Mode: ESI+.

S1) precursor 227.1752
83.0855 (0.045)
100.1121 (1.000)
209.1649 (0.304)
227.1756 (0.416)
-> Composition C12H23N2O2+; not identified further. Retention time: 4.9 min.
Annotated peaks: 227.1756: C12H23N2O2+ precursor; 209.1649: C12H21N2O+ loss of H2O; 100.1121: C6H14N+; 83.0855: C6H11+

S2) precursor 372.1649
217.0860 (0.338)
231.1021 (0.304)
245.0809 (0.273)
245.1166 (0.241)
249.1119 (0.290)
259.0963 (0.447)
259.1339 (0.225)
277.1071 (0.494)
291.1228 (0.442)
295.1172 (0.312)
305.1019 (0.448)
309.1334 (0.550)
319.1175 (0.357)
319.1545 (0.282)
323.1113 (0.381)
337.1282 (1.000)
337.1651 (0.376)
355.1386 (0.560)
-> Composition C17H26NO8+; not identified further. Retention time: 5.1 min.
Annotated peaks: 355.1386: C17H23O8+ loss of NH3; 337.1282: C17H21O7+ loss of H2O + NH3; 319.1175: C17H19O6+ loss of 2 H2O + NH3; 309.1334: C16H21O6+ loss of CH5NO2; 305.1019: C16H17O6+ loss of CH9NO2; 295.1172: C15H19O6+ loss of C2H7NO2; 291.1228: C16H19O5+ loss of CH7NO3; 277.1071: C15H17O5+ loss of C2H9NO3; 259.0963: C15H15O4+; 249.1119: C14H17O4+; 245.1166: C15H17O3+; 245.0809: C14H13O4+; 231.1021: C14H15O3+

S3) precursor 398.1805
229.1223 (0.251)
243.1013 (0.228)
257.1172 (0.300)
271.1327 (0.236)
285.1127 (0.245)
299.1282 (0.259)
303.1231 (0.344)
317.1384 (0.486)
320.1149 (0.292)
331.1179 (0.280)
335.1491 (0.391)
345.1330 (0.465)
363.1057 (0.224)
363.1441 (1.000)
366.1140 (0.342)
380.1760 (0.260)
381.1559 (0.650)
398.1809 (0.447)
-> Ion C19H28NO8+, likely [M+NH4]+ of C19H24O8; structure open. Retention time: 4.9 min.
Annotated peaks: 398.1809: C19H28NO8+ precursor; 363.1441: C19H23O7+ loss of H2O + NH3; 345.1330: C19H21O6+ loss of 2 H2O + NH3; 335.1491: C18H23O6+ loss of CH5NO2; 331.1179: C18H19O6+ loss of CH9NO2; 317.1384: C18H21O5+ loss of CH7NO3; 303.1231: C17H19O5+ loss of C2H9NO3; 299.1282: C18H19O4+ loss of CH9NO4; 285.1127: C17H17O4+; 271.1327: C17H19O3+; 257.1172: C16H17O3+; 229.1223: C15H17O2+

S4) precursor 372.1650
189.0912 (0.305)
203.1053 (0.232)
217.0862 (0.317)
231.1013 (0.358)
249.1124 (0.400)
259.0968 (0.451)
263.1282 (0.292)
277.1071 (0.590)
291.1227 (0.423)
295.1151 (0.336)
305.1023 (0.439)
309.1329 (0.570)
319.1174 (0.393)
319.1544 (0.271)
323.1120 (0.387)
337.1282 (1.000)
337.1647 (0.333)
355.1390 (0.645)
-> Ion C17H26NO8+, likely [M+NH4]+ of C17H22O8; structure open. Retention time: 5.2 min.
Annotated peaks: 355.1390: C17H23O8+ loss of NH3; 337.1282: C17H21O7+ loss of H2O + NH3; 323.1120: C16H19O7+ loss of CH7NO; 319.1174: C17H19O6+ loss of 2 H2O + NH3; 309.1329: C16H21O6+ loss of CH5NO2; 305.1023: C16H17O6+ loss of CH9NO2; 291.1227: C16H19O5+ loss of CH7NO3; 277.1071: C15H17O5+ loss of C2H9NO3; 263.1282: C15H19O4+; 259.0968: C15H15O4+; 249.1124: C14H17O4+; 231.1013: C14H15O3+; 189.0912: C12H13O2+

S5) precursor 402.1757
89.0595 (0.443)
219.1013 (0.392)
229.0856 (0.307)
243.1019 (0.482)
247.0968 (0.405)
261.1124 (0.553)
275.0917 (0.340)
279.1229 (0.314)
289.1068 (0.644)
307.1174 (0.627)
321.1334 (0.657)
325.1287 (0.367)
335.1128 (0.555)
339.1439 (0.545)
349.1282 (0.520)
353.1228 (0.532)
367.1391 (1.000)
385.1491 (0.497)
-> Composition C18H28NO9+; not identified further. Retention time: 5.1 min.
Annotated peaks: 385.1491: C18H25O9+ loss of NH3; 367.1391: C18H23O8+ loss of H2O + NH3; 353.1228: C17H21O8+ loss of CH7NO; 349.1282: C18H21O7+ loss of 2 H2O + NH3; 339.1439: C17H23O7+ loss of CH5NO2; 335.1128: C17H19O7+ loss of CH9NO2; 325.1287: C16H21O7+ loss of C2H7NO2; 321.1334: C17H21O6+ loss of CH7NO3; 307.1174: C16H19O6+ loss of C2H9NO3; 289.1068: C16H17O5+; 279.1229: C15H19O5+; 275.0917: C15H15O5+; 261.1124: C15H17O4+; 243.1019: C15H15O3+; 219.1013: C13H15O3+; 89.0595: C4H9O2+

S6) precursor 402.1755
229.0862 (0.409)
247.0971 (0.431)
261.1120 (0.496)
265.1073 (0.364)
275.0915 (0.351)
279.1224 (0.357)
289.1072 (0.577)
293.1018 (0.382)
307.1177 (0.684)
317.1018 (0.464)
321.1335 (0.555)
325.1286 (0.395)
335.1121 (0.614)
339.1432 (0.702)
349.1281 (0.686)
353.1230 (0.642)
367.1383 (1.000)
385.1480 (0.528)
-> Ion C18H28NO9+, likely [M+NH4]+ of C18H24O9; structure open. Retention time: 5.3 min.
Annotated peaks: 385.1480: C18H25O9+ loss of NH3; 367.1383: C18H23O8+ loss of H2O + NH3; 353.1230: C17H21O8+ loss of CH7NO; 349.1281: C18H21O7+ loss of 2 H2O + NH3; 339.1432: C17H23O7+ loss of CH5NO2; 335.1121: C17H19O7+ loss of CH9NO2; 325.1286: C16H21O7+ loss of C2H7NO2; 321.1335: C17H21O6+ loss of CH7NO3; 317.1018: C17H17O6+ loss of CH11NO3; 307.1177: C16H19O6+ loss of C2H9NO3; 293.1018: C15H17O6+; 289.1072: C16H17O5+; 279.1224: C15H19O5+; 275.0915: C15H15O5+; 265.1073: C14H17O5+; 261.1120: C15H17O4+

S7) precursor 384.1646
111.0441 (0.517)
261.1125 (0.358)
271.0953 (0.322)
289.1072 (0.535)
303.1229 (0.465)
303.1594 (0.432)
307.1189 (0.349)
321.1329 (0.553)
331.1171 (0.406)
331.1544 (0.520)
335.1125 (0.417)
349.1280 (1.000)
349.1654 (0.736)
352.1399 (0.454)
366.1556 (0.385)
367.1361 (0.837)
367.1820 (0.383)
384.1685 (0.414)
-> Composition C18H26NO8+; not identified further. Retention time: 5.3 min.
Annotated peaks: 384.1685: C18H26NO8+ precursor; 366.1556: C18H24NO7+ loss of H2O; 352.1399: C17H22NO7+ loss of CH4O; 349.1280: C18H21O7+ loss of H2O + NH3; 335.1125: C17H19O7+ loss of CH7NO; 331.1171: C18H19O6+ loss of 2 H2O + NH3; 321.1329: C17H21O6+ loss of CH5NO2; 303.1229: C17H19O5+ loss of CH7NO3; 289.1072: C16H17O5+ loss of C2H9NO3; 261.1125: C15H17O4+; 111.0441: C6H7O2+

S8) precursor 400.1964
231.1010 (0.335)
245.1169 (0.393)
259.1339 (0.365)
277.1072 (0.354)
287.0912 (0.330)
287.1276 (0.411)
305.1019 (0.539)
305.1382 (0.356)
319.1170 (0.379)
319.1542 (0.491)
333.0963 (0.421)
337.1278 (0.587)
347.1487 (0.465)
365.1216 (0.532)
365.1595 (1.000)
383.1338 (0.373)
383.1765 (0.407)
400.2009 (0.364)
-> Ion C19H30NO8+, likely [M+NH4]+ of C19H26O8; structure open. Retention time: 5.2 min.
Annotated peaks: 400.2009: C19H30NO8+ precursor; 365.1595: C19H25O7+ loss of H2O + NH3; 347.1487: C19H23O6+ loss of 2 H2O + NH3; 337.1278: C17H21O7+ loss of C2H9NO; 319.1542: C18H23O5+ loss of CH7NO3; 319.1170: C17H19O6+ loss of C2H11NO2; 305.1382: C17H21O5+ loss of C2H9NO3; 305.1019: C16H17O6+ loss of C3H13NO2; 287.1276: C17H19O4+; 287.0912: C16H15O5+

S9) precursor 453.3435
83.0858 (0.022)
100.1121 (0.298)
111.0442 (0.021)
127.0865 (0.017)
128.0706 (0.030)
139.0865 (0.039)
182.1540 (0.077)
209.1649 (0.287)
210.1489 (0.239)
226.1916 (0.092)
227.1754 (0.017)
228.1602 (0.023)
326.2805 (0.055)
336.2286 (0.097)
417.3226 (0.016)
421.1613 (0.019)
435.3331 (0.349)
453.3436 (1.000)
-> Composition C24H45N4O4+; not identified further. Likely class: Lactams. Retention time: 4.8 min.
Annotated peaks: 453.3436: C24H45N4O4+ precursor; 435.3331: C24H43N4O3+ loss of H2O; 417.3226: C24H41N4O2+ loss of 2 H2O; 336.2286: C18H30N3O3+; 326.2805: C18H36N3O2+; 228.1602: C12H22NO3+; 227.1754: C12H23N2O2+; 226.1916: C12H24N3O+; 210.1489: C12H20NO2+; 209.1649: C12H21N2O+; 182.1540: C11H20NO+; 139.0865: C7H11N2O+; 128.0706: C6H10NO2+; 127.0865: C6H11N2O+; 111.0442: C6H7O2+; 100.1121: C6H14N+; 83.0858: C6H11+

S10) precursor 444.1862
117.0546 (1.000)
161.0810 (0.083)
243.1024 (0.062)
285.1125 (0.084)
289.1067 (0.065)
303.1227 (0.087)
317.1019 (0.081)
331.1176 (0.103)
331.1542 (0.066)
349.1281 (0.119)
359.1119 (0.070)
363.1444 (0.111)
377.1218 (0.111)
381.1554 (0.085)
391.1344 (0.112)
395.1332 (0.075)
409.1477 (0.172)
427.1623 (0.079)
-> Ion C20H30NO10+, likely [M+NH4]+ of C20H26O10; structure open. Retention time: 5.3 min.
Annotated peaks: 395.1332: C19H23O9+ loss of CH7NO; 381.1554: C19H25O8+ loss of CH5NO2; 377.1218: C19H21O8+ loss of CH9NO2; 363.1444: C19H23O7+ loss of CH7NO3; 359.1119: C19H19O7+ loss of CH11NO3; 349.1281: C18H21O7+ loss of C2H9NO3; 331.1542: C19H23O5+; 331.1176: C18H19O6+; 317.1019: C17H17O6+; 303.1227: C17H19O5+; 285.1125: C17H17O4+; 243.1024: C15H15O3+; 161.0810: C7H13O4+; 117.0546: C5H9O3+

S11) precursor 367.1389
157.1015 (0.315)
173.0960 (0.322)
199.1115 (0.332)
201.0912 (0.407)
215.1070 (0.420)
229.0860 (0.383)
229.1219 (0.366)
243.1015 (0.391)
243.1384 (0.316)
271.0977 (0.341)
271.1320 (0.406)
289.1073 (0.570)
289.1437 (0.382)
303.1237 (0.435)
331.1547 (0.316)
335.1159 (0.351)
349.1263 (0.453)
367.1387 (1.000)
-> Ion C18H23O8+, likely [M+H]+ of C18H22O8; structure open. Retention time: 5.3 min.
Annotated peaks: 367.1387: C18H23O8+ precursor; 303.1237: C17H19O5+ loss of CH2O2 + H2O; 289.1437: C17H21O4+ loss of CH2O4; 289.1073: C16H17O5+ loss of C2H6O3; 271.1320: C17H19O3+ loss of CH4O5; 243.1384: C16H19O2+; 243.1015: C15H15O3+; 229.1219: C15H17O2+; 229.0860: C14H13O3+; 215.1070: C14H15O2+; 201.0912: C13H13O2+; 199.1115: C14H15O+; 173.0960: C12H13O+; 157.1015: C12H13+

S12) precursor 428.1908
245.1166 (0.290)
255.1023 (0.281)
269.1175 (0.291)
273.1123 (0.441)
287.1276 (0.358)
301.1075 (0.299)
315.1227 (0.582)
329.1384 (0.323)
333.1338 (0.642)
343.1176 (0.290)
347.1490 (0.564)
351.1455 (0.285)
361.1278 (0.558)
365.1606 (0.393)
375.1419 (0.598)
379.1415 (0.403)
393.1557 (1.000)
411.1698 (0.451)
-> Ion C20H30NO9+, likely [M+NH4]+ of C20H26O9; structure open. Retention time: 5.3 min.
Annotated peaks: 393.1557: C20H25O8+ loss of H2O + NH3; 365.1606: C19H25O7+ loss of CH5NO2; 361.1278: C19H21O7+ loss of CH9NO2; 347.1490: C19H23O6+ loss of CH7NO3; 343.1176: C19H19O6+ loss of CH11NO3; 333.1338: C18H21O6+ loss of C2H9NO3; 329.1384: C19H21O5+ loss of CH9NO4; 315.1227: C18H19O5+; 301.1075: C17H17O5+; 287.1276: C17H19O4+; 269.1175: C17H17O3+; 245.1166: C15H17O3+

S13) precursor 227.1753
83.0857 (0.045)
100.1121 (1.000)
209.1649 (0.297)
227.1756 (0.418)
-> Composition C12H23N2O2+; not identified further. Retention time: 5.1 min.
Annotated peaks: 227.1756: C12H23N2O2+ precursor; 209.1649: C12H21N2O+ loss of H2O; 100.1121: C6H14N+; 83.0857: C6H11+

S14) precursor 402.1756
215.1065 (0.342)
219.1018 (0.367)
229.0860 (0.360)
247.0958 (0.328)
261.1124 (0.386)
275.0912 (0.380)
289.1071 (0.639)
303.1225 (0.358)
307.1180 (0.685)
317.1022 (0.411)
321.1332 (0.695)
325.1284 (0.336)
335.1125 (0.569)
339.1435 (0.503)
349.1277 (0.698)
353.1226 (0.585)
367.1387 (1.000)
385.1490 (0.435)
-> Ion C18H28NO9+, likely [M+NH4]+ of C18H24O9; structure open. Retention time: 5.0 min.
Annotated peaks: 385.1490: C18H25O9+ loss of NH3; 367.1387: C18H23O8+ loss of H2O + NH3; 353.1226: C17H21O8+ loss of CH7NO; 349.1277: C18H21O7+ loss of 2 H2O + NH3; 339.1435: C17H23O7+ loss of CH5NO2; 335.1125: C17H19O7+ loss of CH9NO2; 325.1284: C16H21O7+ loss of C2H7NO2; 321.1332: C17H21O6+ loss of CH7NO3; 317.1022: C17H17O6+ loss of CH11NO3; 307.1180: C16H19O6+ loss of C2H9NO3; 303.1225: C17H19O5+ loss of CH9NO4; 289.1071: C16H17O5+; 275.0912: C15H15O5+; 261.1124: C15H17O4+; 219.1018: C13H15O3+; 215.1065: C14H15O2+

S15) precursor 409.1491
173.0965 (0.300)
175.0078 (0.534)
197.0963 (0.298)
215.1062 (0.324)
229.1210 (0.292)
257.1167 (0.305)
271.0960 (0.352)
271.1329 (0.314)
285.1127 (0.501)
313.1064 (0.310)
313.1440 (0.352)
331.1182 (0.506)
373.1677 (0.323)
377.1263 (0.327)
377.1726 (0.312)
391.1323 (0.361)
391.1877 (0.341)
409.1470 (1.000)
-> Composition C20H25O9+; not identified further. Retention time: 5.3 min.
Annotated peaks: 409.1470: C20H25O9+ precursor; 331.1182: C18H19O6+ loss of C2H6O3; 313.1440: C19H21O4+ loss of CH4O5; 313.1064: C18H17O5+ loss of C2H8O4; 285.1127: C17H17O4+; 271.1329: C17H19O3+; 271.0960: C16H15O4+; 257.1167: C16H17O3+; 215.1062: C14H15O2+; 197.0963: C14H13O+; 175.0078: C2H7O9+; 173.0965: C12H13O+

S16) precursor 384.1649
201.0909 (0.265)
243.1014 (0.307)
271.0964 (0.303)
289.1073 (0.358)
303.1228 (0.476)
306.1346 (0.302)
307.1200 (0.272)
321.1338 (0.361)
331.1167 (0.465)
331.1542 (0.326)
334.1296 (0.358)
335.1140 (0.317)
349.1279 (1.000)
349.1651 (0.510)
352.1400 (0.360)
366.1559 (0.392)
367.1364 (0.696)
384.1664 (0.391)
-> Composition C18H26NO8+; not identified further. Retention time: 4.9 min.
Annotated peaks: 384.1664: C18H26NO8+ precursor; 366.1559: C18H24NO7+ loss of H2O; 352.1400: C17H22NO7+ loss of CH4O; 349.1279: C18H21O7+ loss of H2O + NH3; 334.1296: C17H20NO6+ loss of CH6O2; 331.1167: C18H19O6+ loss of 2 H2O + NH3; 321.1338: C17H21O6+ loss of CH5NO2; 306.1346: C16H20NO5+ loss of C2H6O3; 303.1228: C17H19O5+ loss of CH7NO3; 289.1073: C16H17O5+ loss of C2H9NO3; 271.0964: C16H15O4+; 243.1014: C15H15O3+; 201.0909: C13H13O2+

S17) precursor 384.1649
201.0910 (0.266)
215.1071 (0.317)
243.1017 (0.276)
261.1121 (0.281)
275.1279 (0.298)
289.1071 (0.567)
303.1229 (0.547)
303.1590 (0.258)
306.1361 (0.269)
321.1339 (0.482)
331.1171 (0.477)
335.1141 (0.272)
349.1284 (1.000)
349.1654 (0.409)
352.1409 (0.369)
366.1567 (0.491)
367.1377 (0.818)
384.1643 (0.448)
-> Composition C18H26NO8+; not identified further. Retention time: 4.8 min.
Annotated peaks: 384.1643: C18H26NO8+ precursor; 367.1377: C18H23O8+ loss of NH3; 349.1284: C18H21O7+ loss of H2O + NH3; 331.1171: C18H19O6+ loss of 2 H2O + NH3; 321.1339: C17H21O6+ loss of CH5NO2; 303.1229: C17H19O5+ loss of CH7NO3; 289.1071: C16H17O5+ loss of C2H9NO3; 275.1279: C16H19O4+; 261.1121: C15H17O4+; 243.1017: C15H15O3+; 215.1071: C14H15O2+; 201.0910: C13H13O2+

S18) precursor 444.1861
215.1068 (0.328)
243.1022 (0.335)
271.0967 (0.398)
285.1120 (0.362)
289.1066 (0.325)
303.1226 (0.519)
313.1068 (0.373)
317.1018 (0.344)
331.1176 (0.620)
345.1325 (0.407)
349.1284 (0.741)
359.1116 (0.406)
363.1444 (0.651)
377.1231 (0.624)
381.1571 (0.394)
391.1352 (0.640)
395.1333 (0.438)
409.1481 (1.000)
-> Ion C20H30NO10+, likely [M+NH4]+ of C20H26O10; structure open. Retention time: 5.1 min.
Annotated peaks: 409.1481: C20H25O9+ loss of H2O + NH3; 395.1333: C19H23O9+ loss of CH7NO; 377.1231: C19H21O8+ loss of CH9NO2; 363.1444: C19H23O7+ loss of CH7NO3; 359.1116: C19H19O7+ loss of CH11NO3; 349.1284: C18H21O7+ loss of C2H9NO3; 345.1325: C19H21O6+ loss of CH9NO4; 331.1176: C18H19O6+; 317.1018: C17H17O6+; 313.1068: C18H17O5+; 303.1226: C17H19O5+; 285.1120: C17H17O4+; 243.1022: C15H15O3+; 215.1068: C14H15O2+

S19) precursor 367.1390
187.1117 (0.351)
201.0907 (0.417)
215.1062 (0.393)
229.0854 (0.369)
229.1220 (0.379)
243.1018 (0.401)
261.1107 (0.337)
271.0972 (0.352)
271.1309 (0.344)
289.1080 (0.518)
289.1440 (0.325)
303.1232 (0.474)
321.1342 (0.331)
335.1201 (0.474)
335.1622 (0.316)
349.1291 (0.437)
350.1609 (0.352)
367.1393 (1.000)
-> Ion C18H23O8+, likely [M+H]+ of C18H22O8; structure open. Retention time: 5.2 min.
Annotated peaks: 367.1393: C18H23O8+ precursor; 349.1291: C18H21O7+ loss of H2O; 321.1342: C17H21O6+ loss of CH2O2; 303.1232: C17H19O5+ loss of CH2O2 + H2O; 289.1440: C17H21O4+ loss of CH2O4; 289.1080: C16H17O5+ loss of C2H6O3; 271.0972: C16H15O4+ loss of C2H8O4; 243.1018: C15H15O3+; 229.1220: C15H17O2+; 229.0854: C14H13O3+; 215.1062: C14H15O2+; 201.0907: C13H13O2+; 187.1117: C13H15O+

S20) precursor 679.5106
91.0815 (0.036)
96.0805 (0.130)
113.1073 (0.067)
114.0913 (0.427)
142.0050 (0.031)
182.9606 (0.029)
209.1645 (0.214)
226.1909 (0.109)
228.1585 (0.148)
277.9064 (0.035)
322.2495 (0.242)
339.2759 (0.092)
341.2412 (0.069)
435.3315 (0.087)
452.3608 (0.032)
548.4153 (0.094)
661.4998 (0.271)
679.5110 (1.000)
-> Composition C36H67N6O6+; not identified further. Likely class: Lactams. Retention time: 5.2 min.
Annotated peaks: 679.5110: C36H67N6O6+ precursor; 661.4998: C36H65N6O5+ loss of H2O; 548.4153: C30H54N5O4+; 435.3315: C24H43N4O3+; 341.2412: C16H31N5O3+•; 339.2759: C18H35N4O2+; 322.2495: C18H32N3O2+; 226.1909: C12H24N3O+; 209.1645: C12H21N2O+; 114.0913: C6H12NO+; 113.1073: C6H13N2+; 96.0805: C6H10N+

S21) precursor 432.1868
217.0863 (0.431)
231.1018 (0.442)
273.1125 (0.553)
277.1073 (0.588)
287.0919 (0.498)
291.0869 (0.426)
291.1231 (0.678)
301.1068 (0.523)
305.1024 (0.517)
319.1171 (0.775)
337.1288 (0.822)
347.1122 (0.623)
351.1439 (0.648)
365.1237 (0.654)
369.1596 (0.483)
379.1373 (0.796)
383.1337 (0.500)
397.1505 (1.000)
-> Ion C19H30NO10+, likely [M+NH4]+ of C19H26O10; structure open. Retention time: 5.0 min.
Annotated peaks: 397.1505: C19H25O9+ loss of H2O + NH3; 383.1337: C18H23O9+ loss of CH7NO; 379.1373: C19H23O8+ loss of 2 H2O + NH3; 365.1237: C18H21O8+ loss of CH9NO2; 351.1439: C18H23O7+ loss of CH7NO3; 347.1122: C18H19O7+ loss of CH11NO3; 337.1288: C17H21O7+ loss of C2H9NO3; 319.1171: C17H19O6+; 305.1024: C16H17O6+; 301.1068: C17H17O5+; 291.1231: C16H19O5+; 287.0919: C16H15O5+; 273.1125: C16H17O4+; 231.1018: C14H15O3+; 217.0863: C13H13O3+

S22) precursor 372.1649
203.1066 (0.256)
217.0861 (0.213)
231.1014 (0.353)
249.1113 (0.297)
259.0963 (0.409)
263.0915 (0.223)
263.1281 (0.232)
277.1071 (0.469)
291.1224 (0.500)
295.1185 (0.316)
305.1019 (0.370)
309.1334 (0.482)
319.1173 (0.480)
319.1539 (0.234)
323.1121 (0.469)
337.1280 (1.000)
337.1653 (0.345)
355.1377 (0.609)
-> Composition C17H26NO8+; not identified further. Retention time: 4.9 min.
Annotated peaks: 355.1377: C17H23O8+ loss of NH3; 337.1280: C17H21O7+ loss of H2O + NH3; 323.1121: C16H19O7+ loss of CH7NO; 319.1173: C17H19O6+ loss of 2 H2O + NH3; 309.1334: C16H21O6+ loss of CH5NO2; 305.1019: C16H17O6+ loss of CH9NO2; 295.1185: C15H19O6+ loss of C2H7NO2; 291.1224: C16H19O5+ loss of CH7NO3; 277.1071: C15H17O5+ loss of C2H9NO3; 263.1281: C15H19O4+; 263.0915: C14H15O5+; 259.0963: C15H15O4+; 249.1113: C14H17O4+; 231.1014: C14H15O3+; 203.1066: C13H15O2+

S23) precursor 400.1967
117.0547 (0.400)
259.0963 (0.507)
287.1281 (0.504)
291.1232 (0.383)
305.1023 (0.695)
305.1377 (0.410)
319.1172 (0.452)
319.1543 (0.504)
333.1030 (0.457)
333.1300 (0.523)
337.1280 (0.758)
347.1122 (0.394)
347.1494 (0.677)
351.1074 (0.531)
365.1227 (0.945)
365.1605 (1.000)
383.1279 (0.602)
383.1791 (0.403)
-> Ion C19H30NO8+, likely [M+NH4]+ of C19H26O8; structure open. Retention time: 5.1 min.
Annotated peaks: 365.1605: C19H25O7+ loss of H2O + NH3; 347.1494: C19H23O6+ loss of 2 H2O + NH3; 337.1280: C17H21O7+ loss of C2H9NO; 319.1543: C18H23O5+ loss of CH7NO3; 319.1172: C17H19O6+ loss of C2H11NO2; 305.1377: C17H21O5+ loss of C2H9NO3; 305.1023: C16H17O6+ loss of C3H13NO2; 291.1232: C16H19O5+; 287.1281: C17H19O4+; 117.0547: C5H9O3+

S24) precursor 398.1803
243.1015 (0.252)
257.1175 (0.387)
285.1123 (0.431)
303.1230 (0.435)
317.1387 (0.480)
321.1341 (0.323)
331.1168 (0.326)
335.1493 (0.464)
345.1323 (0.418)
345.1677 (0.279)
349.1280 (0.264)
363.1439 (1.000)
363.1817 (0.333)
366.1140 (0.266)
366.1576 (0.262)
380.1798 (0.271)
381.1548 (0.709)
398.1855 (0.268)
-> Ion C19H28NO8+, likely [M+NH4]+ of C19H24O8; structure open. Retention time: 5.3 min.
Annotated peaks: 398.1855: C19H28NO8+ precursor; 381.1548: C19H25O8+ loss of NH3; 363.1439: C19H23O7+ loss of H2O + NH3; 349.1280: C18H21O7+ loss of CH7NO; 345.1323: C19H21O6+ loss of 2 H2O + NH3; 335.1493: C18H23O6+ loss of CH5NO2; 331.1168: C18H19O6+ loss of CH9NO2; 321.1341: C17H21O6+ loss of C2H7NO2; 317.1387: C18H21O5+ loss of CH7NO3; 303.1230: C17H19O5+ loss of C2H9NO3; 285.1123: C17H17O4+; 257.1175: C16H17O3+

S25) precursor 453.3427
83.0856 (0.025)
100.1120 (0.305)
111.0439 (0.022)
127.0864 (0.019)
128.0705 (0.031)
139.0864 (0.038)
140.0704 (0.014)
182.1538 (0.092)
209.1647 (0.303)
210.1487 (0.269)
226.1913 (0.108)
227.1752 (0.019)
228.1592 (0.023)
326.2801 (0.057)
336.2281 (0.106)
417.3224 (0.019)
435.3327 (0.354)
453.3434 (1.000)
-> Composition C24H45N4O4+; not identified further. Likely class: Lactams. Retention time: 4.7 min.
Annotated peaks: 453.3434: C24H45N4O4+ precursor; 435.3327: C24H43N4O3+ loss of H2O; 417.3224: C24H41N4O2+ loss of 2 H2O; 336.2281: C18H30N3O3+; 326.2801: C18H36N3O2+; 228.1592: C12H22NO3+; 227.1752: C12H23N2O2+; 226.1913: C12H24N3O+; 210.1487: C12H20NO2+; 209.1647: C12H21N2O+; 182.1538: C11H20NO+; 140.0704: C7H10NO2+; 139.0864: C7H11N2O+; 128.0705: C6H10NO2+; 127.0864: C6H11N2O+; 111.0439: C6H7O2+; 100.1120: C6H14N+; 83.0856: C6H11+

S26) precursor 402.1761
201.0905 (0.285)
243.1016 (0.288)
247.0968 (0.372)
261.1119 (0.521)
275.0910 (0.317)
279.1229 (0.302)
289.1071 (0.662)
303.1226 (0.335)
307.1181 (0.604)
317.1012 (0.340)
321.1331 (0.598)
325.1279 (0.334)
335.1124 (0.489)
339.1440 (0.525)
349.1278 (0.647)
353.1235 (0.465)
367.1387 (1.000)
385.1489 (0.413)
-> Ion C18H28NO9+, likely [M+NH4]+ of C18H24O9; structure open. Retention time: 4.9 min.
Annotated peaks: 385.1489: C18H25O9+ loss of NH3; 367.1387: C18H23O8+ loss of H2O + NH3; 353.1235: C17H21O8+ loss of CH7NO; 349.1278: C18H21O7+ loss of 2 H2O + NH3; 339.1440: C17H23O7+ loss of CH5NO2; 335.1124: C17H19O7+ loss of CH9NO2; 325.1279: C16H21O7+ loss of C2H7NO2; 321.1331: C17H21O6+ loss of CH7NO3; 317.1012: C17H17O6+ loss of CH11NO3; 307.1181: C16H19O6+ loss of C2H9NO3; 303.1226: C17H19O5+ loss of CH9NO4; 289.1071: C16H17O5+; 279.1229: C15H19O5+; 275.0910: C15H15O5+; 261.1119: C15H17O4+; 243.1016: C15H15O3+; 201.0905: C13H13O2+

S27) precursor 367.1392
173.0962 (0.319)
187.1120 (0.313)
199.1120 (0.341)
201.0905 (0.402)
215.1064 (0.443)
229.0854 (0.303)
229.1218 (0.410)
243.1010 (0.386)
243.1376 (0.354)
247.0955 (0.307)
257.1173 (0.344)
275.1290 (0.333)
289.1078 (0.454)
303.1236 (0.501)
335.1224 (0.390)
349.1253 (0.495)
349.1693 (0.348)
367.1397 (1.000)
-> Ion C18H23O8+, likely [M+H]+ of C18H22O8; structure open. Retention time: 5.1 min.
Annotated peaks: 367.1397: C18H23O8+ precursor; 303.1236: C17H19O5+ loss of CH2O2 + H2O; 289.1078: C16H17O5+ loss of C2H6O3; 257.1173: C16H17O3+; 247.0955: C14H15O4+; 243.1376: C16H19O2+; 243.1010: C15H15O3+; 229.1218: C15H17O2+; 229.0854: C14H13O3+; 215.1064: C14H15O2+; 201.0905: C13H13O2+; 199.1120: C14H15O+; 187.1120: C13H15O+; 173.0962: C12H13O+

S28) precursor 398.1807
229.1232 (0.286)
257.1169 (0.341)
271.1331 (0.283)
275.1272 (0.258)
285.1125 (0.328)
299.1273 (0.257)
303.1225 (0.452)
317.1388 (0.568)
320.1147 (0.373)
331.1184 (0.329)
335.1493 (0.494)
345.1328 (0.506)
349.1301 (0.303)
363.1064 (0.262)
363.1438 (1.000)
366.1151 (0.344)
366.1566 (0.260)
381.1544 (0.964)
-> Composition C19H28NO8+; not identified further. Retention time: 5.0 min.
Annotated peaks: 381.1544: C19H25O8+ loss of NH3; 363.1438: C19H23O7+ loss of H2O + NH3; 345.1328: C19H21O6+ loss of 2 H2O + NH3; 335.1493: C18H23O6+ loss of CH5NO2; 331.1184: C18H19O6+ loss of CH9NO2; 317.1388: C18H21O5+ loss of CH7NO3; 303.1225: C17H19O5+ loss of C2H9NO3; 299.1273: C18H19O4+ loss of CH9NO4; 285.1125: C17H17O4+; 275.1272: C16H19O4+; 271.1331: C17H19O3+; 257.1169: C16H17O3+; 229.1232: C15H17O2+

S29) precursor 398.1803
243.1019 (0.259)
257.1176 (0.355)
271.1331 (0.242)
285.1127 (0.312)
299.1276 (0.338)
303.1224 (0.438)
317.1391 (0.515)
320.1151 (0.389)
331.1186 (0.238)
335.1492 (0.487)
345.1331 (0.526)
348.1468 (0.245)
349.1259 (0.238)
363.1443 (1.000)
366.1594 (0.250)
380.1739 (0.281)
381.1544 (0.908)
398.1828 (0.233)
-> Ion C19H28NO8+, likely [M+NH4]+ of C19H24O8; structure open. Retention time: 5.1 min.
Annotated peaks: 398.1828: C19H28NO8+ precursor; 381.1544: C19H25O8+ loss of NH3; 363.1443: C19H23O7+ loss of H2O + NH3; 345.1331: C19H21O6+ loss of 2 H2O + NH3; 335.1492: C18H23O6+ loss of CH5NO2; 331.1186: C18H19O6+ loss of CH9NO2; 317.1391: C18H21O5+ loss of CH7NO3; 303.1224: C17H19O5+ loss of C2H9NO3; 299.1276: C18H19O4+ loss of CH9NO4; 285.1127: C17H17O4+; 271.1331: C17H19O3+; 257.1176: C16H17O3+

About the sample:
Source given for the study: environmental samples
Acquired on: Q Exactive
Study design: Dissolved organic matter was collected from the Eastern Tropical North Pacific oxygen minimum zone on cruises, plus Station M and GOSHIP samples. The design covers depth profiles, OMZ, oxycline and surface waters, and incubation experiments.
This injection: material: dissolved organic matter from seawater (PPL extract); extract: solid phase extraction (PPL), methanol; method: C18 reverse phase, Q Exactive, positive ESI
Project: Lab ETNP 2017 and 2018
